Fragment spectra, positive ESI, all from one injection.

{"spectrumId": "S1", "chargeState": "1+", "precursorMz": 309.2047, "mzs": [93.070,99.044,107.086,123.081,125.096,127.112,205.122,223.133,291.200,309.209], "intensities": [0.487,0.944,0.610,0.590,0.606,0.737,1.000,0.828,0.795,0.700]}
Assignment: Unassigned. RT = 3.8 min

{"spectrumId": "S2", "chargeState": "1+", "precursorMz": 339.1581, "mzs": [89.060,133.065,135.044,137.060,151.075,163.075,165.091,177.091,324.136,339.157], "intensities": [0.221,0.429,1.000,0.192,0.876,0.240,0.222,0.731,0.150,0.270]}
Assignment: Ion formula C21H23O4+; adduct and structure open. (p = 0.99). RT = 4.0 min.
Peaks: 133.065 = C9H9O+; 135.044 = C8H7O2+; 137.060 = C8H9O2+; 151.075 = C9H11O2+; 163.075 = C10H11O2+; 165.091 = C10H13O2+; 177.091 = C11H13O2+; 324.136 = C20H20O4+•; 339.157 = precursor

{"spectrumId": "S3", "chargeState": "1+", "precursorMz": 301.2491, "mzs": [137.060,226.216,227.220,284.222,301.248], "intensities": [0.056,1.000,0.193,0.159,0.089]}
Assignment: Ion C16H33N2O3+, likely [M+H]+ of C16H32N2O3; structure open. Class: Carboxylic acids and derivatives. (p = 0.98). RT = 4.2 min.
Peaks: 137.060 = C8H9O2+; 226.216 = C14H28NO+ (loss of C2H5NO2); 284.222 = C16H30NO3+ (loss of NH3); 301.248 = precursor
Candidates for C16H32N2O3 [M+H]+, with the chance of each: 2-[2-(dodecanoylamino)ethylamino]acetic acid, CCCCCCCCCCCC(=O)NCCNCC(=O)O: 15%; something else: 85%

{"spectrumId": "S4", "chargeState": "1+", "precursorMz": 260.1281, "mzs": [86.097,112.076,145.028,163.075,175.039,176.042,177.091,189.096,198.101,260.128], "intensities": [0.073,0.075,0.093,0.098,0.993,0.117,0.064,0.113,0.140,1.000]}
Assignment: Ion formula C15H18NO3+; adduct and structure open. (p = 1.00). RT = 4.2 min.
Peaks: 86.097 = C5H12N+; 112.076 = C6H10NO+; 145.028 = C9H5O2+; 163.075 = C10H11O2+ (loss of C5H7NO); 175.039 = C10H7O3+ (loss of C5H11N); 177.091 = C11H13O2+ (loss of C4H5NO); 260.128 = precursor

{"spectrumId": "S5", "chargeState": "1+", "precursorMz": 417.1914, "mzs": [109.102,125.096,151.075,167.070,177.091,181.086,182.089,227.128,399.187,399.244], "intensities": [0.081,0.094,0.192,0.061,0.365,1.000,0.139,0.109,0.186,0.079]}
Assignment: Ion C23H29O7+, likely [M+H]+ of C23H28O7; structure open. Class: Furanoid lignans. (p = 0.98). RT = 4.4 min.
Peaks: 109.102 = C8H13+; 125.096 = C8H13O+; 151.075 = C9H11O2+; 167.070 = C9H11O3+; 177.091 = C11H13O2+; 181.086 = C10H13O3+; 227.128 = C12H19O4+
Candidates for C23H28O7 [M+H]+, with the chance of each: COc1ccc(CC2COC(=O)C2Cc2cc(OC)c(OC)c(OC)c2)cc1OC: 21%; Epimagnolin A, COc1ccc(C2OCC3C(c4cc(OC)c(OC)c(OC)c4)OCC23)cc1OC: 7%; something else: 72%

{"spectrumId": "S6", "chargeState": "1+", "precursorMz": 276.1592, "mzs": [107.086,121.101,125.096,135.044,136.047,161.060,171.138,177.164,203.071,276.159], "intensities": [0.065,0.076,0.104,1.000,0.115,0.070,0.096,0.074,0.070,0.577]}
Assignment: Ion formula C16H22NO3+; adduct and structure open. Class: Benzodioxoles. (p = 1.00). RT = 4.5 min.
Peaks: 107.086 = C8H11+; 121.101 = C9H13+; 125.096 = C8H13O+; 135.044 = C8H7O2+; 161.060 = C10H9O2+; 171.138 = C10H19O2+; 177.164 = C13H21+ (loss of C3HNO3); 203.071 = C12H11O3+ (loss of C4H11N); 276.159 = precursor

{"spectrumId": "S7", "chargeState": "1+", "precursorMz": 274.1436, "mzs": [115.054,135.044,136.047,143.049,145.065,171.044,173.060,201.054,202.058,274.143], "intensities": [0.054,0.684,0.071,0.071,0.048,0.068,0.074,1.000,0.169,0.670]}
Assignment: Putatively Piperlonguminine (C16H19NO3, [M+H]+): CC(C)CNC(=O)C=CC=Cc1ccc2c(c1)OCO2. Class: Organoheterocyclic compounds > Benzodioxoles. RT = 4.5 min.
Peaks: 115.054 = C9H7+; 135.044 = C8H7O2+; 143.049 = C10H7O+; 145.065 = C10H9O+; 171.044 = C11H7O2+; 173.060 = C11H9O2+ (piece *C=CC=Cc1ccc2c(c1)OCO2); 201.054 = C12H9O3+ (piece *C(=O)C=CC=Cc1ccc2c(c1)OCO2); 274.143 = precursor

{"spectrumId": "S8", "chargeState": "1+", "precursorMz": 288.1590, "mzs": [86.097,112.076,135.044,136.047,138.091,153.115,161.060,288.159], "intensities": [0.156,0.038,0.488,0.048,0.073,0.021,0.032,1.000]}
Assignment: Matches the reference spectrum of Piperanine. Formula C17H21NO3, ion [M+H]+, structure O=C(C=CCCc1ccc2c(c1)OCO2)N1CCCCC1. (Organoheterocyclic compounds > Benzodioxoles). RT = 4.6 min.
Peaks: 86.097 = C5H12N+ (piece *N1CCCCC1); 112.076 = C6H10NO+ (piece *C(=O)N1CCCCC1); 135.044 = C8H7O2+ methylenedioxybenzyl or methoxybenzoyl; 138.091 = C8H12NO+ (piece *C=CC(=O)N1CCCCC1); 161.060 = C10H9O2+; 288.159 = precursor

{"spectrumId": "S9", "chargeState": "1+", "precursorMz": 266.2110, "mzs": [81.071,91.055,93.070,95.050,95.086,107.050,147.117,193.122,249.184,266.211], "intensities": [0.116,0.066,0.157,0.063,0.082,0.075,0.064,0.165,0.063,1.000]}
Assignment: Ion formula C16H28NO2+; adduct and structure open. (p = 0.99). RT = 4.7 min.
Peaks: 81.071 = C6H9+; 91.055 = C7H7+; 93.070 = C7H9+; 95.050 = C6H7O+; 95.086 = C7H11+; 107.050 = C7H7O+; 147.117 = C11H15+; 193.122 = C12H17O2+ (loss of C4H11N); 249.184 = C16H25O2+ (loss of NH3); 266.211 = precursor

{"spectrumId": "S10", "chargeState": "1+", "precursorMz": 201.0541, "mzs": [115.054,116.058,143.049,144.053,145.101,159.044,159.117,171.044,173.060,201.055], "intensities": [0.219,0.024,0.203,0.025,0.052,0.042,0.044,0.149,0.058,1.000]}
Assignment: Ion formula C12H9O3+; adduct and structure open. (p = 1.00). RT = 4.7 min.
Peaks: 115.054 = C9H7+ (loss of C3H2O3); 143.049 = C10H7O+ (loss of C2H2O2); 159.044 = C10H7O2+ (loss of C2H2O); 171.044 = C11H7O2+ (loss of CH2O); 173.060 = C11H9O2+ (loss of CO); 201.055 = precursor
Candidates, with the chance of each: Piperic Acid, O=C(O)C=CC=Cc1ccc2c(c1)OCO2 as [M+H-H2O]+: 30%; 4-(1,3-benzodioxol-5-ylmethylidene)cyclobut-2-en-1-one, O=C1C=CC1=Cc1ccc2c(c1)OCO2 as [M+H]+: 6%; something else: 64%

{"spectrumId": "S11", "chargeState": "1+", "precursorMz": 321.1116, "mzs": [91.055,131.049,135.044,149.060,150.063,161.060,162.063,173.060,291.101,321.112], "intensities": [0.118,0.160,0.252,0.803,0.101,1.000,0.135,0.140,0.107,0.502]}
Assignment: Ion formula C20H17O4+; adduct and structure open. (p = 0.99). RT = 4.7 min.
Peaks: 91.055 = C7H7+; 131.049 = C9H7O+; 135.044 = C8H7O2+; 149.060 = C9H9O2+; 161.060 = C10H9O2+; 173.060 = C11H9O2+; 291.101 = C19H15O3+ (loss of CH2O); 321.112 = precursor

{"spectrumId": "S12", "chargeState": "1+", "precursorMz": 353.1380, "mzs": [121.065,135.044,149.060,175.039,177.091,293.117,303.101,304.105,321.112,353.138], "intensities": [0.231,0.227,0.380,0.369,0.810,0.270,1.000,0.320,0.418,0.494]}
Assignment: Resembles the [M+H-H2O]+ spectrum of arctigenin (COc1cc(CC2C(=O)OCC2Cc2ccc(OC)c(OC)c2)ccc1O, m/z 355.1540); the precursor differs by -H2. That gives C21H21O5+. Treat the relationship as a lead only. RT = 4.7 min.
Peaks: 121.065 = C8H9O+; 135.044 = C8H7O2+; 149.060 = C9H9O2+; 175.039 = C10H7O3+; 177.091 = C11H13O2+; 293.117 = C19H17O3+ (loss of C2H4O2); 303.101 = C20H15O3+ (loss of CH6O2); 321.112 = C20H17O4+ (loss of CH4O); 353.138 = precursor

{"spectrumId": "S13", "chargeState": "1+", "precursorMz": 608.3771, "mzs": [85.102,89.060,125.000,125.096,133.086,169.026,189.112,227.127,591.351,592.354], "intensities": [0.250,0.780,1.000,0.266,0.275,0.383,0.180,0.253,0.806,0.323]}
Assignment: Ion C26H59NO12P+, likely [M+NH4]+ of C26H55O12P; structure open. Class: Organic phosphoric acids and derivatives. (p = 0.97). RT = 4.9 min.
Peaks: 85.102 = C6H13+; 89.060 = C4H9O2+; 125.000 = C2H6O4P+; 125.096 = C8H13O+; 169.026 = C4H10O5P+; 189.112 = C9H17O4+; 227.127 = C12H19O4+; 591.351 = C26H56O12P+ (loss of NH3)
Candidates for C26H55O12P [M+NH4]+, with the chance of each: CCCCCCCCCCOCCOCCOCCOCCOCCOCCOCCOCCOP(=O)(O)O (in silico): 13%; something else: 87%

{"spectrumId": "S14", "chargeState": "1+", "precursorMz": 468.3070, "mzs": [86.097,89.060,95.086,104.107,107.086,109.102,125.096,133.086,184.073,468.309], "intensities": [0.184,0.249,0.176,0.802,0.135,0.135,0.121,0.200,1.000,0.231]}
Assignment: Fragments are those of a lysophosphatidylcholine. Mass fits LPC 14:0, C22H46NO7P, as [M+H]+. RT = 4.9 min.
Peaks: 86.097 = C5H12N+; 89.060 = C4H9O2+; 95.086 = C7H11+; 104.107 = C5H14NO+; 107.086 = C8H11+; 109.102 = C8H13+; 125.096 = C8H13O+; 184.073 = C5H15NO4P+; 468.309 = precursor

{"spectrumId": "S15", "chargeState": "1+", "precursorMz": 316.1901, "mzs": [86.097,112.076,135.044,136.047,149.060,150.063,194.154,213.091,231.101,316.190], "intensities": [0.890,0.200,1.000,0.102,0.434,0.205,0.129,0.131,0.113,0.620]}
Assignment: Tentative: piperettine (C19H25NO3, [M+H]+), O=C(CCCCC=Cc1ccc2c(c1)OCO2)N1CCCCC1, or a close isomer. Belongs to Benzodioxoles. RT = 5.1 min.
Peaks: 86.097 = C5H12N+; 112.076 = C6H10NO+; 135.044 = C8H7O2+; 194.154 = C12H20NO+; 213.091 = C14H13O2+; 231.101 = C14H15O3+ (loss of C5H11N); 316.190 = precursor

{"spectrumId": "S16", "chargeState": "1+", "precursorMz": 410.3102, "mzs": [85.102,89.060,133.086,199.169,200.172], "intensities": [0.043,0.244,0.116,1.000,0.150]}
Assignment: Ion C20H44NO7+, likely [M+NH4]+ of C20H40O7; structure open. Class: Fatty Acyls. (p = 0.93). RT = 5.1 min.
Peaks: 85.102 = C6H13+; 89.060 = C4H9O2+; 199.169 = C12H23O2+
Candidates for C20H40O7 [M+NH4]+, with the chance of each: CCCCCCCCCC(=O)OCCOCCOCCOCCOCCO: 41%; something else: 59%

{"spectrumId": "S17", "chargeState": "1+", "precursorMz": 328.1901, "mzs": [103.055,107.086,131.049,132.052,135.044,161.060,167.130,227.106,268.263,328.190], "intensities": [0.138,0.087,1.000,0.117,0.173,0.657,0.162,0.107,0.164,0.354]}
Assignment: Ion formula C20H26NO3+; adduct and structure open. Class: Benzodioxoles. (p = 1.00). RT = 5.2 min.
Peaks: 103.055 = C8H7+; 107.086 = C8H11+; 131.049 = C9H7O+; 135.044 = C8H7O2+; 161.060 = C10H9O2+; 227.106 = C15H15O2+; 328.190 = precursor

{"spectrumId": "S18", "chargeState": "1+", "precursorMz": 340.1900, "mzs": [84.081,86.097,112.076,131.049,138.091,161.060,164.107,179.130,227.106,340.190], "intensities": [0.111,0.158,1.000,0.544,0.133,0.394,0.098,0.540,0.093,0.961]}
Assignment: Ion formula C21H26NO3+; adduct and structure open. Class: Benzodioxoles. (p = 0.99). RT = 5.2 min.
Peaks: 84.081 = C5H10N+; 86.097 = C5H12N+; 112.076 = C6H10NO+; 131.049 = C9H7O+; 138.091 = C8H12NO+; 161.060 = C10H9O2+; 164.107 = C10H14NO+; 179.130 = C11H17NO+•; 227.106 = C15H15O2+; 340.190 = precursor

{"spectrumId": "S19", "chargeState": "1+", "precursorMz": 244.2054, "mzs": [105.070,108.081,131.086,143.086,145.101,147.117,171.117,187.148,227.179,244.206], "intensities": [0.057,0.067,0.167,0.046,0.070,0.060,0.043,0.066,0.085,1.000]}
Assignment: Ion formula C17H26N+; adduct and structure open. (p = 0.99). RT = 5.2 min.
Peaks: 105.070 = C8H9+; 108.081 = C7H10N+; 131.086 = C10H11+; 143.086 = C11H11+; 145.101 = C11H13+ (loss of C6H13N); 147.117 = C11H15+ (loss of C6H11N); 171.117 = C13H15+ (loss of C4H11N); 187.148 = C14H19+ (loss of C3H7N); 227.179 = C17H23+ (loss of NH3); 244.206 = precursor

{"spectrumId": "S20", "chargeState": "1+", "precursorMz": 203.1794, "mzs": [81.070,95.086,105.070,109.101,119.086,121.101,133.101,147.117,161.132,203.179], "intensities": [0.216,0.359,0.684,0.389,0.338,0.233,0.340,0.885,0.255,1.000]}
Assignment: Ion formula C15H23+; adduct and structure open. (p = 1.00). RT = 5.3 min.
Peaks: 81.070 = C6H9+; 95.086 = C7H11+; 105.070 = C8H9+ (loss of C7H14); 109.101 = C8H13+ (loss of C7H10); 119.086 = C9H11+ (loss of C6H12); 121.101 = C9H13+ (loss of C6H10); 147.117 = C11H15+ (loss of C4H8); 161.132 = C12H17+ (loss of C3H6); 203.179 = precursor

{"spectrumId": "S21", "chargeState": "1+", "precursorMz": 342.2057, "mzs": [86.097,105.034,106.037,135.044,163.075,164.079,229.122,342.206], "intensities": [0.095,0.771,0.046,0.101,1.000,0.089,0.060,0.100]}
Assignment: Ion formula C21H28NO3+; adduct and structure open. Class: Benzodioxoles. (p = 1.00). RT = 5.3 min.
Peaks: 86.097 = C5H12N+; 105.034 = C7H5O+; 135.044 = C8H7O2+; 163.075 = C10H11O2+; 229.122 = C15H17O2+; 342.206 = precursor

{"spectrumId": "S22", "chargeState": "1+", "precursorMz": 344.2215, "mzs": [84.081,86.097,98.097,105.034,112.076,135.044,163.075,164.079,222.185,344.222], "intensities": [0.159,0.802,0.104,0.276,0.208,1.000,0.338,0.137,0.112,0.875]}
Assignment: Piperolein B, C21H29NO3, [M+H]+, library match (level 2). SMILES O=C(CCCCCCC=Cc1ccc2c(c1)OCO2)N1CCCCC1. Belongs to Benzodioxoles. RT = 5.4 min.
Peaks: 84.081 = C5H10N+ tetrahydropyridinium (piperidine type); 86.097 = C5H12N+ (piece *N1CCCCC1); 98.097 = C6H12N+; 112.076 = C6H10NO+ (piece *C(=O)N1CCCCC1); 135.044 = C8H7O2+; 163.075 = C10H11O2+ (piece *CC=Cc1ccc2c(c1)OCO2); 222.185 = C14H24NO+ (piece *C=CCCCCCCC(=O)N1CCCCC1); 344.222 = precursor

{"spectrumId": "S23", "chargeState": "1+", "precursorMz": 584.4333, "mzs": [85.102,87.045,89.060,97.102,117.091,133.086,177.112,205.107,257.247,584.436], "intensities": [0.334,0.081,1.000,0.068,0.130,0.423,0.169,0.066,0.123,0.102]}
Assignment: Ion C29H62NO10+, likely [M+NH4]+ of C29H58O10; structure open. Class: Carboxylic acids and derivatives. (p = 0.94). RT = 5.7 min.
Peaks: 85.102 = C6H13+; 87.045 = C4H7O2+; 89.060 = C4H9O2+; 97.102 = C7H13+; 117.091 = C6H13O2+; 177.112 = C8H17O4+; 205.107 = C9H17O5+; 257.247 = C16H33O2+; 584.436 = precursor
Candidates for C29H58O10 [M+NH4]+, with the chance of each: CCCCCCCCCCCCOCCOCCOCCOCCOCCOCCOCCOCCOC=O (in silico): 12%; CCCCCCCCCCCCOCCOCCOCCOCCOCCOCCOCCOCCC(=O)O: 3%; something else: 85%

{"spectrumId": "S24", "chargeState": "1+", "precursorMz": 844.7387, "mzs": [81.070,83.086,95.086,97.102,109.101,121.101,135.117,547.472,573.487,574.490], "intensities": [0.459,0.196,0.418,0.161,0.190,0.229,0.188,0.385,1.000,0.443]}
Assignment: Lipid: TG 50:4 (C53H94O6, [M+NH4]+). RT = 6.8 min.
Peaks: 81.070 = C6H9+; 83.086 = C6H11+; 95.086 = C7H11+; 97.102 = C7H13+; 109.101 = C8H13+; 121.101 = C9H13+; 135.117 = C10H15+; 547.472 = C35H63O4+; 573.487 = C37H65O4+

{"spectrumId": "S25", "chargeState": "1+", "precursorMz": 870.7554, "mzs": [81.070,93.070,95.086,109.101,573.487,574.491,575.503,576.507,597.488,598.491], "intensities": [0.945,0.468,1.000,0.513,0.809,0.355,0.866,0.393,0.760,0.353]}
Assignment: triacylglycerol; TG 52:5; C55H96O6; [M+NH4]+. RT = 7.6 min.
Peaks: 81.070 = C6H9+; 93.070 = C7H9+; 95.086 = C7H11+; 109.101 = C8H13+; 573.487 = C37H65O4+; 575.503 = C37H67O4+; 597.488 = C39H65O4+

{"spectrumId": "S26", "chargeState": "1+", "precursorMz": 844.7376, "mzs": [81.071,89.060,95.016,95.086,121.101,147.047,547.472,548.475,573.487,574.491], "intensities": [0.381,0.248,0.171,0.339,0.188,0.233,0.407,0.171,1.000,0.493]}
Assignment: Level 3: TG 50:4 | C53H94O6 | [M+NH4]+. RT = 7.7 min.
Peaks: 81.071 = C6H9+; 95.086 = C7H11+; 121.101 = C9H13+; 547.472 = C35H63O4+; 573.487 = C37H65O4+

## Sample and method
Listed for the study as a whole: Homo sapiens, environmental samples
Mass spectrometer: Orbitrap (Q-Exactive)
Preparation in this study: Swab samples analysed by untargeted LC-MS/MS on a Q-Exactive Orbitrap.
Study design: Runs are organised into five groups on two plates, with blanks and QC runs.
Material: swab
